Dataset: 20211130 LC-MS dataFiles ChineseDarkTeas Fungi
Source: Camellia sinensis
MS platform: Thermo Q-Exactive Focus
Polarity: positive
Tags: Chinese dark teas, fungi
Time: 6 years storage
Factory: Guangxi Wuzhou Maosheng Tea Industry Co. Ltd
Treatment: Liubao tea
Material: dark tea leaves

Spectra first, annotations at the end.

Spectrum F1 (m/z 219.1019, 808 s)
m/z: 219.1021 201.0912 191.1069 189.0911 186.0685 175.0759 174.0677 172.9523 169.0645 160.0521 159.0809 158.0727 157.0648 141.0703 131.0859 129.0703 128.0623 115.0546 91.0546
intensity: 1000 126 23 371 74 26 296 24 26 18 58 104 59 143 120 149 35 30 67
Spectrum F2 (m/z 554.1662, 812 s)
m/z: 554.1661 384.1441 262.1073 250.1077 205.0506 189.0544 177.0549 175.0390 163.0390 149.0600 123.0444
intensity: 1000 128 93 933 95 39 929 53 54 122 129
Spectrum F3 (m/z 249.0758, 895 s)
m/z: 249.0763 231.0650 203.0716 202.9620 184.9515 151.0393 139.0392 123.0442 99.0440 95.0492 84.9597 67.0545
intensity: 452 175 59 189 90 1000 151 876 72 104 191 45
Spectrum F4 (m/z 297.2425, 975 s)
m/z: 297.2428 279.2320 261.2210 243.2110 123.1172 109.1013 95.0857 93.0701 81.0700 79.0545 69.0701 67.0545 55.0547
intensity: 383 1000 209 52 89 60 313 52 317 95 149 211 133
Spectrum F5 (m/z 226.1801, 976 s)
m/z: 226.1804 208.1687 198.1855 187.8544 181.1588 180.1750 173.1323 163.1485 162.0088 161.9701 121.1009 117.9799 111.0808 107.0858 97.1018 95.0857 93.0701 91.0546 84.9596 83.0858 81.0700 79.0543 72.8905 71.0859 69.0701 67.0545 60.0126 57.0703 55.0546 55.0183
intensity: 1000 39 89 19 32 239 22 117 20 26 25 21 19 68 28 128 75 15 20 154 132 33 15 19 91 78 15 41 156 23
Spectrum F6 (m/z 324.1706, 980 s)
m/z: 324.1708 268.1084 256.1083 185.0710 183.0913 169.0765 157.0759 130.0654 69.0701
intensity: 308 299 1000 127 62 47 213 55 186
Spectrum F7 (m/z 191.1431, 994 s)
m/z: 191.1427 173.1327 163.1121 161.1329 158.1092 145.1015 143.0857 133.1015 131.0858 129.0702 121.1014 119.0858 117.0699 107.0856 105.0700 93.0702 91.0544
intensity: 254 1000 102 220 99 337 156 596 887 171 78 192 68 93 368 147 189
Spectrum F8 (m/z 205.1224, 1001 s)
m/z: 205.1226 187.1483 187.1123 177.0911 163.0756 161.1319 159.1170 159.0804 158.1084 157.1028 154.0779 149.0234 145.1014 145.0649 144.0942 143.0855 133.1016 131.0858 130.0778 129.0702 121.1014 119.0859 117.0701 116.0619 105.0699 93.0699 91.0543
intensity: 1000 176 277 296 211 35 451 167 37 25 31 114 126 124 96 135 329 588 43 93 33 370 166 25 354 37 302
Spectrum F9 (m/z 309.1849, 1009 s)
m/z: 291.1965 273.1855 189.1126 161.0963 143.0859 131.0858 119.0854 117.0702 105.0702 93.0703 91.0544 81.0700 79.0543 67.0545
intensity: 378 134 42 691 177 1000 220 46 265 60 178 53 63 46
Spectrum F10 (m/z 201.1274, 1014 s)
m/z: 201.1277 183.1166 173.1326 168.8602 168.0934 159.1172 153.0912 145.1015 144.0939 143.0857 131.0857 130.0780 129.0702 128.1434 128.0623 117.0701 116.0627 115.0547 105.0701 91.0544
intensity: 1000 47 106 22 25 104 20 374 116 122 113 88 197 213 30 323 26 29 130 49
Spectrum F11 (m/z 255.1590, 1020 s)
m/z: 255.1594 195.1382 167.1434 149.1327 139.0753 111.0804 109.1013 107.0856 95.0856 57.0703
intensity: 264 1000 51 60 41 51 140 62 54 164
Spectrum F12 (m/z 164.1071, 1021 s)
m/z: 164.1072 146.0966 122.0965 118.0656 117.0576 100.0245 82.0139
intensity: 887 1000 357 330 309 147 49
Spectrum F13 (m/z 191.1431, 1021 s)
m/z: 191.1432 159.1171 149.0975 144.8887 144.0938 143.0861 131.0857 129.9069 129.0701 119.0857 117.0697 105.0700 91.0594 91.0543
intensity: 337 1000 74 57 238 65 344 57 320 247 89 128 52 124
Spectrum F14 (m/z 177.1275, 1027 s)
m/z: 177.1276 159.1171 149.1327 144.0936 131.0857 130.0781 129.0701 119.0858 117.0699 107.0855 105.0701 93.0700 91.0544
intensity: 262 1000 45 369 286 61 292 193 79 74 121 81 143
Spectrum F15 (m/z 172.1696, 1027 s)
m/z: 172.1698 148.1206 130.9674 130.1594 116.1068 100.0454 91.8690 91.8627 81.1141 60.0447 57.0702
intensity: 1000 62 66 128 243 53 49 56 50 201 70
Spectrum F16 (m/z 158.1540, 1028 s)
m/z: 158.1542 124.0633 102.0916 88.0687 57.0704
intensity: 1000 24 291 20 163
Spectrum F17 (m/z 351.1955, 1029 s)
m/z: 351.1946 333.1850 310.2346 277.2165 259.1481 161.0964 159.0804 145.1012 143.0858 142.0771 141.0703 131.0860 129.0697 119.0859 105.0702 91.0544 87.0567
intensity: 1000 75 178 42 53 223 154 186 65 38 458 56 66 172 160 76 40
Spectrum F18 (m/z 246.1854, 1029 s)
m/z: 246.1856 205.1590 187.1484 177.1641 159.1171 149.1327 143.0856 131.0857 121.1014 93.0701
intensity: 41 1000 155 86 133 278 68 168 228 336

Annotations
F1 (219.1019): The ion is C13H15O3+.
Peak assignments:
91.0546 C7H7+ (loss of C6H8O3)
115.0546 C9H7+ (loss of C4H8O3)
129.0703 C10H9+ (loss of C3H6O3)
131.0859 C10H11+ (loss of C3H4O3)
141.0703 C11H9+ (loss of C2H6O3)
157.0648 C11H9O+ (loss of C2H6O2)
158.0727 C11H10O+•
159.0809 C11H11O+ (loss of C2H4O2)
169.0645 C12H9O+ (loss of CH6O2)
174.0677 C11H10O2+•
175.0759 C11H11O2+ (loss of C2H4O)
186.0685 C12H10O2+•
189.0911 C12H13O2+ (loss of CH2O)
191.1069 C12H15O2+ (loss of CO)
201.0912 C13H13O2+ (loss of H2O)
219.1021 C13H15O3+ (precursor)
F2 (554.1662): [M+H]+ of C28H27NO11. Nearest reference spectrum Purines I-IV gallate, CCN1C(=O)CCC1c1c(O)cc(O)c2c1OC(c1ccc(O)c(O)c1)C(OC(=O)c1cc(O)c(O)c(O)c1)C2; the fit is partial, so an isomer is as likely.
Peak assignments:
123.0444 C7H7O2+
177.0549 C10H9O3+
189.0544 C11H9O3+
205.0506 C11H9O4+
250.1077 C13H16NO4+
262.1073 C14H16NO4+
384.1441 C21H22NO6+ (loss of C7H6O5)
554.1661 C28H28NO11+ (precursor)
F3 (249.0758): Ion C13H13O5+, likely [M+H]+ of C13H12O5; structure open. (p = 0.96).
Possible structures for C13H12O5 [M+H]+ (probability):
xanthocerin, CC1=CC(=O)OC2Cc3c(O)cc(O)cc3OC12: 0.06
2-[(3,5-dihydroxyphenyl)methyl]benzene-1,3,5-triol, Oc1cc(O)cc(Cc2c(O)cc(O)cc2O)c1: 0.05
something else: 0.89
Peak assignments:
67.0545 C5H7+ (loss of C8H6O5)
95.0492 C6H7O+ (loss of C7H6O4)
99.0440 C5H7O2+ (loss of C8H6O3)
123.0442 C7H7O2+ (loss of C6H6O3)
139.0392 C7H7O3+ (loss of C6H6O2)
151.0393 C8H7O3+ (loss of C5H6O2)
203.0716 C12H11O3+ (loss of CH2O2)
231.0650 C13H11O4+ (loss of H2O)
249.0763 C13H13O5+ (precursor)
F4 (297.2425): The ion is C18H33O3+.
Peak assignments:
55.0547 C4H7+
67.0545 C5H7+
69.0701 C5H9+
79.0545 C6H7+
81.0700 C6H9+
93.0701 C7H9+
95.0857 C7H11+
109.1013 C8H13+ (loss of C10H20O3)
123.1172 C9H15+ (loss of C9H18O3)
243.2110 C18H27+ (loss of 3 H2O)
261.2210 C18H29O+ (loss of 2 H2O)
279.2320 C18H31O2+ (loss of H2O)
297.2428 C18H33O3+ (precursor)
F5 (226.1801): The ion is C13H24NO2+. (p = 1.00).
Peak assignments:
55.0183 C3H3O+ (loss of C10H21NO)
55.0546 C4H7+ (loss of C9H17NO2)
57.0703 C4H9+ (loss of C9H15NO2)
67.0545 C5H7+ (loss of C8H17NO2)
69.0701 C5H9+ (loss of C8H15NO2)
71.0859 C5H11+ (loss of C8H13NO2)
79.0543 C6H7+ (loss of C7H17NO2)
81.0700 C6H9+ (loss of C7H15NO2)
83.0858 C6H11+ (loss of C7H13NO2)
91.0546 C7H7+ (loss of C6H17NO2)
93.0701 C7H9+ (loss of C6H15NO2)
95.0857 C7H11+ (loss of C6H13NO2)
97.1018 C7H13+ (loss of C6H11NO2)
107.0858 C8H11+ (loss of C5H13NO2)
111.0808 C7H11O+ (loss of C6H13NO)
121.1009 C9H13+ (loss of C4H11NO2)
163.1485 C12H19+ (loss of CH5NO2)
173.1323 C13H17+ (loss of 2 H2O + NH3)
180.1750 C12H22N+ (loss of CH2O2)
181.1588 C12H21O+ (loss of CH3NO)
198.1855 C12H24NO+ (loss of CO)
226.1804 C13H24NO2+ (precursor)
F6 (324.1706): Formula C19H21N3O2, ion [M+H]+. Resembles neoechinulin A (C=CC(C)(C)c1[nH]c2ccccc2c1C=C1NC(=O)C(C)NC1=O) but not peak for peak; possibly an isomer. Could also be C=CC(C)(C)c1[nH]c2ccccc2c1Cc1[nH]c(=O)c(C)nc1O.
Peak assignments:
69.0701 C5H9+
130.0654 C9H8N+ (loss of C10H14N2O2)
157.0759 C10H9N2+ (loss of C9H13NO2)
169.0765 C11H9N2+ (loss of C8H13NO2)
183.0913 C12H11N2+ (loss of C7H11NO2)
185.0710 C11H9N2O+ (loss of C8H13NO)
256.1083 C14H14N3O2+ (loss of C5H8)
268.1084 C15H14N3O2+ (loss of C4H8)
324.1708 C19H22N3O2+ (precursor)
F7 (191.1431): The ion is C13H19O+. (p = 1.00).
Peak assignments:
91.0544 C7H7+ (loss of C6H12O)
93.0702 C7H9+ (loss of C6H10O)
105.0700 C8H9+ (loss of C5H10O)
107.0856 C8H11+ (loss of C5H8O)
117.0699 C9H9+ (loss of C4H10O)
119.0858 C9H11+ (loss of C4H8O)
121.1014 C9H13+ (loss of C4H6O)
129.0702 C10H9+ (loss of C3H10O)
131.0858 C10H11+ (loss of C3H8O)
133.1015 C10H13+ (loss of C3H6O)
143.0857 C11H11+ (loss of C2H8O)
145.1015 C11H13+ (loss of C2H6O)
161.1329 C12H17+ (loss of CH2O)
163.1121 C11H15O+ (loss of C2H4)
173.1327 C13H17+ (loss of H2O)
191.1427 C13H19O+ (precursor)
F8 (205.1224): The ion is C13H17O2+.
Peak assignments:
91.0543 C7H7+ (loss of C6H10O2)
93.0699 C7H9+ (loss of C6H8O2)
105.0699 C8H9+ (loss of C5H8O2)
117.0701 C9H9+ (loss of C4H8O2)
119.0859 C9H11+ (loss of C4H6O2)
121.1014 C9H13+ (loss of C4H4O2)
129.0702 C10H9+ (loss of C3H8O2)
131.0858 C10H11+ (loss of C3H6O2)
133.1016 C10H13+ (loss of C3H4O2)
143.0855 C11H11+ (loss of C2H6O2)
144.0942 C11H12+•
145.0649 C10H9O+ (loss of C3H8O)
145.1014 C11H13+ (loss of C2H4O2)
159.0804 C11H11O+ (loss of C2H6O)
159.1170 C12H15+ (loss of CH2O2)
161.1319 C12H17+ (loss of CO2)
163.0756 C10H11O2+ (loss of C3H6)
177.0911 C11H13O2+ (loss of C2H4)
187.1123 C13H15O+ (loss of H2O)
205.1226 C13H17O2+ (precursor)
F9 (309.1849): The ion is C21H25O2+. (p = 0.98).
Peak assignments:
67.0545 C5H7+
79.0543 C6H7+
81.0700 C6H9+
91.0544 C7H7+
93.0703 C7H9+
105.0702 C8H9+
117.0702 C9H9+ (loss of C12H16O2)
119.0854 C9H11+ (loss of C12H14O2)
131.0858 C10H11+ (loss of C11H14O2)
143.0859 C11H11+ (loss of C10H14O2)
161.0963 C11H13O+ (loss of C10H12O)
F10 (201.1274): The ion is C14H17O+. (p = 0.99).
Peak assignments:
91.0544 C7H7+ (loss of C7H10O)
105.0701 C8H9+ (loss of C6H8O)
115.0547 C9H7+ (loss of C5H10O)
117.0701 C9H9+ (loss of C5H8O)
129.0702 C10H9+ (loss of C4H8O)
130.0780 C10H10+•
131.0857 C10H11+ (loss of C4H6O)
143.0857 C11H11+ (loss of C3H6O)
144.0939 C11H12+•
145.1015 C11H13+ (loss of C3H4O)
159.1172 C12H15+ (loss of C2H2O)
173.1326 C13H17+ (loss of CO)
183.1166 C14H15+ (loss of H2O)
201.1277 C14H17O+ (precursor)
F11 (255.1590): The ion is C14H23O4+.
Peak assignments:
57.0703 C4H9+ (loss of C10H14O4)
95.0856 C7H11+ (loss of C7H12O4)
107.0856 C8H11+ (loss of C6H12O4)
109.1013 C8H13+ (loss of C6H10O4)
111.0804 C7H11O+ (loss of C7H12O3)
139.0753 C8H11O2+ (loss of C6H12O2)
149.1327 C11H17+ (loss of C3H6O4)
167.1434 C11H19O+ (loss of C3H4O3)
195.1382 C12H19O2+ (loss of C2H4O2)
255.1594 C14H23O4+ (precursor)
F12 (164.1071): Ion C10H14NO+, likely [M+H]+ of C10H13NO; structure open.
Peak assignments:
117.0576 C8H7N+•
118.0656 C8H8N+ (loss of C2H6O)
122.0965 C8H12N+ (loss of C2H2O)
146.0966 C10H12N+ (loss of H2O)
164.1072 C10H14NO+ (precursor)
F13 (191.1431): The ion is C13H19O+. Class: Benzene and substituted derivatives.
Peak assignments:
91.0543 C7H7+ (loss of C6H12O)
105.0700 C8H9+ (loss of C5H10O)
117.0697 C9H9+ (loss of C4H10O)
119.0857 C9H11+ (loss of C4H8O)
129.0701 C10H9+ (loss of C3H10O)
131.0857 C10H11+ (loss of C3H8O)
143.0861 C11H11+ (loss of C2H8O)
144.0938 C11H12+•
159.1171 C12H15+ (loss of CH4O)
191.1432 C13H19O+ (precursor)
F14 (177.1275): Ion C12H17O+, likely [M+H]+ of C12H16O; structure open.
Peak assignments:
91.0544 C7H7+ (loss of C5H10O)
93.0700 C7H9+ (loss of C5H8O)
105.0701 C8H9+ (loss of C4H8O)
107.0855 C8H11+ (loss of C4H6O)
117.0699 C9H9+ (loss of C3H8O)
119.0858 C9H11+ (loss of C3H6O)
129.0701 C10H9+ (loss of C2H8O)
131.0857 C10H11+ (loss of C2H6O)
144.0936 C11H12+•
149.1327 C11H17+ (loss of CO)
159.1171 C12H15+ (loss of H2O)
177.1276 C12H17O+ (precursor)
F15 (172.1696): Ion C10H22NO+, likely [M+H]+ of C10H21NO; structure open.
Peak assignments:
57.0702 C4H9+ (loss of C6H13NO)
60.0447 C2H6NO+ (loss of C8H16)
116.1068 C6H14NO+ (loss of C4H8)
130.1594 C8H20N+ (loss of C2H2O)
172.1698 C10H22NO+ (precursor)
F16 (158.1540): Ion C9H20NO+, likely [M+H]+ of C9H19NO; structure open. (p = 0.94).
Possible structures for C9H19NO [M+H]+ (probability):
N,N-dibutylformamide, CCCCN(C=O)CCCC: 0.35
N-tert-butyl-2,2-dimethylpropanamide, CC(C)(C)NC(=O)C(C)(C)C: 0.07
something else: 0.58
Peak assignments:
57.0704 C4H9+ (loss of C5H11NO)
102.0916 C5H12NO+ (loss of C4H8)
158.1542 C9H20NO+ (precursor)
F17 (351.1955): The ion is C23H27O3+.
Peak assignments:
91.0544 C7H7+
105.0702 C8H9+
119.0859 C9H11+
129.0697 C10H9+
131.0860 C10H11+
141.0703 C11H9+
143.0858 C11H11+
145.1012 C11H13+
159.0804 C11H11O+ (loss of C12H16O2)
161.0964 C11H13O+ (loss of C12H14O2)
259.1481 C20H19+ (loss of C3H8O3)
333.1850 C23H25O2+ (loss of H2O)
351.1946 C23H27O3+ (precursor)
F18 (246.1854): The ion is C16H24NO+.
Peak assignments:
93.0701 C7H9+ (loss of C9H15NO)
121.1014 C9H13+ (loss of C7H11NO)
131.0857 C10H11+ (loss of C6H13NO)
143.0856 C11H11+ (loss of C5H13NO)
149.1327 C11H17+ (loss of C5H7NO)
159.1171 C12H15+ (loss of C4H9NO)
177.1641 C13H21+ (loss of C3H3NO)
187.1484 C14H19+ (loss of C2H5NO)
205.1590 C14H21O+ (loss of C2H3N)
246.1856 C16H24NO+ (precursor)
